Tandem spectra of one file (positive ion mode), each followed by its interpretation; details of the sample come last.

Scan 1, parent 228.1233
mz:105.0337 intensity:25 id:C7H5O+
mz:116.0708 intensity:4
mz:144.0811 intensity:3
mz:149.0600 intensity:100 id:C9H9O2+ (C2H9NO2 lost)
mz:156.1386 intensity:7 id:C9H18NO+ (C2O3 lost)
mz:183.1493 intensity:6
Annotation?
Ion formula C11H18NO4+; adduct and structure open. Estimated probability 0.99. Elutes at 2.7 min.

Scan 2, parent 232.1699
mz:82.0653 intensity:3 id:C5H8N+
mz:95.0857 intensity:2
mz:113.0961 intensity:4 id:C7H13O+
mz:145.1016 intensity:2 id:C11H13+ (C4H9NO lost)
mz:147.0805 intensity:5 id:C10H11O+ (C5H11N lost)
mz:159.0808 intensity:4 id:C11H11O+ (C4H11N lost)
mz:161.0963 intensity:13 id:C11H13O+ (C4H9N lost)
mz:163.1119 intensity:41 id:C11H15O+ (C4H7N lost)
mz:173.0963 intensity:18 id:C12H13O+ (C3H9N lost)
mz:189.1278 intensity:1
mz:190.1227 intensity:2
mz:215.1433 intensity:12 id:C15H19O+ (NH3 lost)
mz:232.1696 intensity:100 id:C15H22NO+ precursor
Identity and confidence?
Ion formula C15H22NO+; adduct and structure open. Estimated probability 0.95. Elutes at 3.1 min.

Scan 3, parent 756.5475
mz:89.0599 intensity:16 id:C4H9O2+
mz:133.0861 intensity:12 id:C6H13O3+
mz:177.1123 intensity:4
mz:281.2476 intensity:100 id:C18H33O2+
What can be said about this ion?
C38H78NO13+; most likely C38H74O13 as [M+NH4]+. No structure assigned. Estimated probability 0.95. Elutes at 6.1 min.
Candidates for C38H74O13 [M+NH4]+, with the chance of each: 10% CCCCCCC=CCCCCCCCC(=O)OCCOCCOCCOCCOCCOCCOCCOCCOCCOCCOCCO (in silico) | 3% CCCCCCC(O)CC=CCCCCCCCC(=O)OCCOCCOCCOCCOCCOCCOCCOCCOCCOCCO (in silico) | 87% other

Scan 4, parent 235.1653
mz:83.0494 intensity:3
mz:88.0032 intensity:10 id:C2H2NO3+
mz:101.0599 intensity:3
mz:106.0136 intensity:100 id:C2H4NO4+
mz:107.0858 intensity:9 id:C8H11+
mz:135.0806 intensity:13 id:C9H11O+
mz:162.0762 intensity:9 id:C6H12NO4+ (C4H11N lost)
What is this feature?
Ion formula C10H23N2O4+; adduct and structure open. Estimated probability 0.94. Elutes at 4.0 min.

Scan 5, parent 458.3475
mz:85.1014 intensity:26 id:C6H13+
mz:87.0442 intensity:5 id:C4H7O2+
mz:89.0598 intensity:100
mz:91.0544 intensity:5 id:C7H7+
mz:93.0699 intensity:10 id:C7H9+
mz:119.0492 intensity:5 id:C8H7O+
mz:119.0857 intensity:42 id:C9H11+
mz:121.0649 intensity:100 id:C8H9O+
mz:133.0650 intensity:5 id:C9H9O+
mz:133.0860 intensity:79
mz:135.0806 intensity:7 id:C9H11O+
mz:147.0807 intensity:21 id:C10H11O+
mz:149.0960 intensity:11 id:C10H13O+
mz:160.0762 intensity:8 id:C10H10NO+
mz:162.0916 intensity:25 id:C10H12NO+
mz:163.1119 intensity:13 id:C11H15O+
mz:164.1076 intensity:16 id:C10H14NO+
mz:165.0912 intensity:66 id:C10H13O2+
mz:177.1125 intensity:12
mz:209.1177 intensity:24 id:C12H17O3+
mz:227.1285 intensity:7 id:C12H19O4+
mz:247.2056 intensity:22 id:C17H27O+
mz:271.1551 intensity:7 id:C14H23O5+
mz:291.2317 intensity:31
mz:293.1781 intensity:10
mz:315.1803 intensity:97 id:C16H27O6+
mz:415.2132 intensity:6
mz:441.3210 intensity:28 id:C25H45O6+ (NH3 lost)
What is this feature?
Ion formula C25H48NO6+; adduct and structure open. Class: Benzene and substituted derivatives. Estimated probability 1.00. Elutes at 5.6 min.

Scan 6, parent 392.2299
mz:86.0966 intensity:100 id:C5H12N+
mz:120.0810 intensity:32 id:C8H10N+
mz:141.1025 intensity:4
mz:165.1026 intensity:12 id:C9H13N2O+
mz:183.1131 intensity:16 id:C9H15N2O2+
mz:200.1397 intensity:7 id:C9H18N3O2+
mz:205.0971 intensity:4 id:C11H13N2O2+
mz:211.1079 intensity:14 id:C10H15N2O3+
mz:217.0972 intensity:4
mz:228.1347 intensity:57 id:C10H18N3O3+
mz:234.1240 intensity:17 id:C12H16N3O2+
mz:262.1187 intensity:15 id:C13H16N3O3+
mz:279.1463 intensity:4
mz:330.1815 intensity:5 id:C18H24N3O3+ (CH6N2O lost)
mz:347.2083 intensity:3
mz:375.2034 intensity:7 id:C19H27N4O4+ (NH3 lost)
mz:392.2339 intensity:3 id:C19H30N5O4+ precursor
Annotation?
C19H30N5O4+; most likely C19H29N5O4 as [M+H]+. No structure assigned. Estimated probability 0.93. Elutes at 1.9 min.

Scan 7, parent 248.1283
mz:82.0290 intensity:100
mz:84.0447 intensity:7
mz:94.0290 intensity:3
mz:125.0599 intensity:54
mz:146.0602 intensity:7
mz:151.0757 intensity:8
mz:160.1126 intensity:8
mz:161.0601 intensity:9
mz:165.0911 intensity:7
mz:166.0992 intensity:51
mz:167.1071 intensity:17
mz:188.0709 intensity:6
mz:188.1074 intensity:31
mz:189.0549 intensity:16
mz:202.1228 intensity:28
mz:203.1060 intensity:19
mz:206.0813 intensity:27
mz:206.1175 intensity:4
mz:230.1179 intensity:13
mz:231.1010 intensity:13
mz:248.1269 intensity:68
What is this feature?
Not annotated. Elutes at 2.8 min.

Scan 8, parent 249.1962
mz:87.0919 intensity:11 id:C4H11N2+
mz:163.1119 intensity:100 id:C11H15O+ (C4H10N2 lost)
mz:192.1389 intensity:19 id:C12H18NO+ (C3H7N lost)
mz:206.1543 intensity:10 id:C13H20NO+ (C2H5N lost)
mz:249.1964 intensity:20 id:C15H25N2O+ precursor
Best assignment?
Ion formula C15H25N2O+; adduct and structure open. Estimated probability 0.97. Elutes at 3.0 min.

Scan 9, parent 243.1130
mz:81.0701 intensity:1 id:C6H9+
mz:82.0652 intensity:2 id:C5H8N+
mz:86.0966 intensity:2
mz:93.0702 intensity:1 id:C7H9+
mz:96.0443 intensity:1 id:C5H6NO+
mz:97.0650 intensity:1 id:C6H9O+
mz:99.0809 intensity:1 id:C6H11O+
mz:102.0913 intensity:1
mz:120.0810 intensity:1 id:C8H10N+
mz:123.1169 intensity:1
mz:132.0811 intensity:1 id:C9H10N+
mz:183.1384 intensity:2
mz:187.0869 intensity:1 id:C11H11N2O+ (C3H4O lost)
mz:198.0915 intensity:1 id:C13H12NO+ (CH3NO lost)
mz:200.1072 intensity:1 id:C13H14NO+ (HNCO lost)
mz:201.1016 intensity:1 id:C12H13N2O+ (C2H2O lost)
mz:215.1186 intensity:6 id:C13H15N2O+ (CO lost)
mz:243.1131 intensity:100 id:C14H15N2O2+ precursor
Annotation?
Ion formula C14H15N2O2+; adduct and structure open. Estimated probability 1.00. Elutes at 2.6 min.

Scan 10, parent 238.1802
mz:119.0857 intensity:39 id:C9H11+
mz:143.0858 intensity:6 id:C11H11+ (C3H13NO2 lost)
mz:145.1014 intensity:21 id:C11H13+ (C3H11NO2 lost)
mz:157.1015 intensity:60 id:C12H13+ (C2H11NO2 lost)
mz:159.1172 intensity:5 id:C12H15+ (C2H9NO2 lost)
mz:180.1102 intensity:5
mz:185.1328 intensity:100 id:C14H17+ (2 H2O + NH3 lost)
mz:203.1434 intensity:15 id:C14H19O+ (H2O + NH3 lost)
mz:221.1539 intensity:7 id:C14H21O2+ (NH3 lost)
mz:238.1815 intensity:3 id:C14H24NO2+ precursor
What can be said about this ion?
Ion formula C14H24NO2+; adduct and structure open. Estimated probability 0.99. Elutes at 3.9 min.

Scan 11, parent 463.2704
mz:86.0967 intensity:6 id:C5H12N+
mz:98.0601 intensity:3
mz:120.0810 intensity:100 id:C8H10N+
mz:169.1339 intensity:55 id:C9H17N2O+
mz:174.1279 intensity:5 id:C12H16N+
mz:197.1289 intensity:77 id:C10H17N2O2+
mz:199.1335 intensity:6
mz:217.1340 intensity:70 id:C13H17N2O+
mz:245.1293 intensity:32 id:C14H17N2O2+
mz:267.1492 intensity:28 id:C17H19N2O+
mz:271.1816 intensity:4 id:C17H23N2O+
mz:344.1980 intensity:27 id:C19H26N3O3+
mz:350.4048 intensity:3
mz:364.2021 intensity:50 id:C22H26N3O2+ (C5H9NO lost)
mz:463.2756 intensity:35 id:C27H35N4O3+ precursor
Which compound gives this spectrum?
Ion formula C27H35N4O3+; adduct and structure open. Estimated probability 0.98. Elutes at 3.4 min.
Candidates for C27H34N4O3 [M+H]+, with the chance of each: 15% CC(C)C(N)C(=O)N1CCCC1C(=O)NC(Cc1ccccc1)C(=O)N1CCc2ccccc21 (in silico) | 85% other

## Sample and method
Sample origin: Homo sapiens
MS platform: Q Exactive
Study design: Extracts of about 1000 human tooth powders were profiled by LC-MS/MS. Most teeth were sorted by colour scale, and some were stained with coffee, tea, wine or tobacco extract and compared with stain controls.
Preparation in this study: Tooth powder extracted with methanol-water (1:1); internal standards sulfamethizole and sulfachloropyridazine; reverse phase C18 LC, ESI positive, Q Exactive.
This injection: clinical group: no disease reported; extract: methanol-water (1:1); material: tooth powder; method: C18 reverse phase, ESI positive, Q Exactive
Data set: phase2 1000 teeth
Repository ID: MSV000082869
